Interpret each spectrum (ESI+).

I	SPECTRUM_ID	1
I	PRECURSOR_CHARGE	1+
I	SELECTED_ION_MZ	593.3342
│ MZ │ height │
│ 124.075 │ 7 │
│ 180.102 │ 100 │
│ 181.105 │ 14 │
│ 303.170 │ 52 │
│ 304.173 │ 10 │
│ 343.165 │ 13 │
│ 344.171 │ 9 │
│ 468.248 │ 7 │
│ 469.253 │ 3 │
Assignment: C33H45N4O6+; most likely C33H44N4O6 as [M+H]+. No structure assigned. Class: Tetrapyrroles and derivatives. RT 7.4 min.
Candidates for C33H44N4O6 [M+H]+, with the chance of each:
Urobilinogen, CCC1=C(C)C(Cc2[nH]c(Cc3[nH]c(CC4NC(=O)C(C)=C4CC)c(C)c3CCC(=O)O)c(CCC(=O)O)c2C)NC1=O (0.47)
CCC1=C(C)C(Cc2[nH]c(Cc3[nH]c(CC4NC(=O)C(CC)=C4C)c(C)c3CCC(=O)O)c(CCC(=O)O)c2C)NC1=O (0.14)
something else (0.39)
Annotated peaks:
468.248 C26H34N3O5+
343.165 C19H23N2O4+
303.170 C17H23N2O3+
180.102 C10H14NO2+
124.075 C7H10NO+

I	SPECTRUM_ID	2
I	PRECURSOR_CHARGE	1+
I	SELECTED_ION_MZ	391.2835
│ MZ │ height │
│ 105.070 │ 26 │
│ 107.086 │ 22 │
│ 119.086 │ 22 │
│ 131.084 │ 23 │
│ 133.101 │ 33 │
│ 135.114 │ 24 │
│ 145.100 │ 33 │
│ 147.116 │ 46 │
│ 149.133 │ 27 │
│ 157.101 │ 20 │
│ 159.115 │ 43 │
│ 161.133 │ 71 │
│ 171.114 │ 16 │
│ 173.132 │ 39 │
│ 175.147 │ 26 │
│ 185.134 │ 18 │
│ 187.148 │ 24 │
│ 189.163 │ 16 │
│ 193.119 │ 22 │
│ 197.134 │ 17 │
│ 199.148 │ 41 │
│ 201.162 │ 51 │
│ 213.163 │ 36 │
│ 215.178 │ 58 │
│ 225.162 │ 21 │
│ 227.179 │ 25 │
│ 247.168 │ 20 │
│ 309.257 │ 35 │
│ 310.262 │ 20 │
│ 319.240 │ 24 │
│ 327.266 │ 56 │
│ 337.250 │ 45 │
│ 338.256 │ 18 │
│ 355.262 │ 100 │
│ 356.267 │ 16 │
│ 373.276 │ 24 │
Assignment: Putatively 12-Ketolithocholic acid (C24H38O4, [M+H]+): CC(CCC(=O)O)C1CCC2C3CCC4CC(O)CCC4(C)C3CC(=O)C12C. Class: Lipids and lipid-like molecules > Steroids and steroid derivatives. RT 7.5 min.
Annotated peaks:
355.262 C24H35O2+ (loss of 2 H2O)
337.250 C24H33O+ (loss of 3 H2O)
327.266 C23H35O+ (loss of CH2O2 + H2O)
319.240 C24H31+ (loss of H8O4)
310.262 C23H34+•
309.257 C23H33+ (loss of CH6O4)
247.168 C16H23O2+
227.179 C17H23+
215.178 C16H23+
213.163 C16H21+
201.162 C15H21+
199.148 C15H19+
189.163 C14H21+
187.148 C14H19+
175.147 C13H19+
173.132 C13H17+
161.133 C12H17+
157.101 C12H13+
147.116 C11H15+
145.100 C11H13+
133.101 C10H13+
131.084 C10H11+
119.086 C9H11+
107.086 C8H11+
105.070 C8H9+

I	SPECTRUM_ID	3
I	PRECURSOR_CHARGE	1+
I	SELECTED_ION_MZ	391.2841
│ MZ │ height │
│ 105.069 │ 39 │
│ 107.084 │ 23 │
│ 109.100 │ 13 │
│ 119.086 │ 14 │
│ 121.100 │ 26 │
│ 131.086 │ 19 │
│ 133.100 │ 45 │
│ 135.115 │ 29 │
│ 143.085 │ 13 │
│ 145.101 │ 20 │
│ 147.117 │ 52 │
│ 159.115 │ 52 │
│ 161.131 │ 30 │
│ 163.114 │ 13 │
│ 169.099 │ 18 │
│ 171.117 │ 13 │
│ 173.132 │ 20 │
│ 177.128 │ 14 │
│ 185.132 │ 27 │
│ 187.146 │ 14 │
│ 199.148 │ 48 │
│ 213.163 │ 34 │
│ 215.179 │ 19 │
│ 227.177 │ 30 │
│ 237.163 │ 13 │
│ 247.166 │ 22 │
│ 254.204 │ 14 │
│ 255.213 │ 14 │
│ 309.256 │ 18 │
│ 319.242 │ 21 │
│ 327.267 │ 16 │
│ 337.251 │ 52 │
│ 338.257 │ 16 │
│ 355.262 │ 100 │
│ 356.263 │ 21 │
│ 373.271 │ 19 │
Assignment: C24H39O4+; most likely C24H38O4 as [M+H]+. No structure assigned. Class: Steroids and steroid derivatives. RT 7.6 min.
Candidates, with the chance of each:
CC(CCC(=O)O)C1CCC2C3CC(=O)C4CC(O)CCC4(C)C3CCC12C as [M+H]+ (0.16)
3beta,7beta-Dihydroxychol-5-en-24-oic Acid, CC(CCC(=O)O)C1CCC2C3C(O)C=C4CC(O)CCC4(C)C3CCC12C as [M+H]+ (0.06)
Muricholic acid, CC(CCC(=O)O)C1CCC2C3C(O)C(O)C4CC(O)CCC4(C)C3CCC12C as [M+H-H2O]+ (0.04)
12alpha-hydroxy-3-oxo-5beta-cholan-24-oate, CC(CCC(=O)O)C1CCC2C3CCC4CC(=O)CCC4(C)C3CC(O)C12C as [M+H]+ (0.04)
something else (0.70)
Annotated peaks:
373.271 C24H37O3+ (loss of H2O)
355.262 C24H35O2+ (loss of 2 H2O)
337.251 C24H33O+ (loss of 3 H2O)
327.267 C23H35O+ (loss of CH2O2 + H2O)
319.242 C24H31+ (loss of H8O4)
309.256 C23H33+ (loss of CH6O4)
215.179 C16H23+
213.163 C16H21+
199.148 C15H19+
185.132 C14H17+
177.128 C12H17O+
173.132 C13H17+
171.117 C13H15+
161.131 C12H17+
147.117 C11H15+
145.101 C11H13+
143.085 C11H11+
135.115 C10H15+
133.100 C10H13+
131.086 C10H11+
121.100 C9H13+
109.100 C8H13+
107.084 C8H11+
105.069 C8H9+

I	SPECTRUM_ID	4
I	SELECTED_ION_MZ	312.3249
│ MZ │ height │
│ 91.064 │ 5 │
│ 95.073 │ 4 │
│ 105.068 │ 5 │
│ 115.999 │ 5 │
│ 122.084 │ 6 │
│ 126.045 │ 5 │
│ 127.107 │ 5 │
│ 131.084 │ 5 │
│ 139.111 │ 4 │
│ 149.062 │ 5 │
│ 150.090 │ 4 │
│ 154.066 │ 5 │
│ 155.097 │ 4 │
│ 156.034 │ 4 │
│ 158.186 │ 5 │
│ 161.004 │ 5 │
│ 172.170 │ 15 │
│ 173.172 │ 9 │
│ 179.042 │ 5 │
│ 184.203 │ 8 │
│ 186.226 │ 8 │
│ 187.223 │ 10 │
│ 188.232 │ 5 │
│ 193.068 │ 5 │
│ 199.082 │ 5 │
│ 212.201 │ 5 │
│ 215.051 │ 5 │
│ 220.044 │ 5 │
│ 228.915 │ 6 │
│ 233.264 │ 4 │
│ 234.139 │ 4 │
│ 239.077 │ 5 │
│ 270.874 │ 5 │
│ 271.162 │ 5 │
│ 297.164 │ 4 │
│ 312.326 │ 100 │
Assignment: Not annotated. RT 7.6 min.

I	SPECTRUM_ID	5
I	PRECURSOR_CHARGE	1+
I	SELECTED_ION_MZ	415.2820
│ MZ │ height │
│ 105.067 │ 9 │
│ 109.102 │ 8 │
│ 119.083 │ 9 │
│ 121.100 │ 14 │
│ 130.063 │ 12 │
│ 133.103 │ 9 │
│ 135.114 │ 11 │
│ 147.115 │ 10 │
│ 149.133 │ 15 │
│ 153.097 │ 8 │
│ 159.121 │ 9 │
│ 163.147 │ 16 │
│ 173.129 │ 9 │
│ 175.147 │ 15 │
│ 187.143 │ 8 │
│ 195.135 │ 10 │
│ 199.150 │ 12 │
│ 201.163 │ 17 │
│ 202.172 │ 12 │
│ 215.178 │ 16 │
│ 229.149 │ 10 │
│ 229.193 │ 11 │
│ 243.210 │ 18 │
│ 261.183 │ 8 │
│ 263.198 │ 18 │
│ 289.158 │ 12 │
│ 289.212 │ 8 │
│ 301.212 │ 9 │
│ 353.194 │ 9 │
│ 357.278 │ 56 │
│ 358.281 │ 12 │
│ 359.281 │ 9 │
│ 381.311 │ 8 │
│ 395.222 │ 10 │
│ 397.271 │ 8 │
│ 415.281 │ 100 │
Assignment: C24H40NaO4+; most likely C24H40O4 as [M+Na]+. No structure assigned. Class: Steroids and steroid derivatives. RT 7.7 min.
Candidates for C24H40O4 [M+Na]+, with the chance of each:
Deoxycholic acid, CC(CCC(=O)O)C1CCC2C3CCC4CC(O)CCC4(C)C3CC(O)C12C (0.30)
Isodeoxycholic acid, CC(CCC(=O)O)C1CCC2C3C(O)CC4CCCCC4(C)C3CC(O)C12C (0.08)
11beta,12beta-Dihydroxy-5beta-cholan-24-oic Acid, CC(CCC(=O)O)C1CCC2C3CCC4CCCCC4(C)C3C(O)C(O)C12C (0.06)
CC(CCC(=O)O)C1CCC2C3CCC4CC(O)CCC4(C)C3C(O)CC12C (0.06)
1beta,3alpha-Dihydroxy-5beta-cholan-24-oic Acid, CC(CCC(=O)O)C1CCC2C3CCC4CC(O)CC(O)C4(C)C3CCC12C (0.04)
something else (0.46)
Annotated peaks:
415.281 precursor
397.271 C24H38NaO3+ (loss of H2O)
357.278 C24H37O2+ (loss of H3NaO2)
301.212 C18H30NaO2+
289.212 C17H30NaO2+
243.210 C18H27+
215.178 C16H23+
202.172 C15H22+•
201.163 C15H21+
195.135 C10H20NaO2+
175.147 C13H19+
163.147 C12H19+
149.133 C11H17+
121.100 C9H13+
109.102 C8H13+

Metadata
The study covers: Homo sapiens, Rattus norvegicus
MS platform: maXis
Preparation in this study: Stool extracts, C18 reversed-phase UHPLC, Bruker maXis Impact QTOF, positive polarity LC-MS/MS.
Sample: method: C18 RP-UHPLC, positive mode, Bruker maXis Impact; material: stool
Data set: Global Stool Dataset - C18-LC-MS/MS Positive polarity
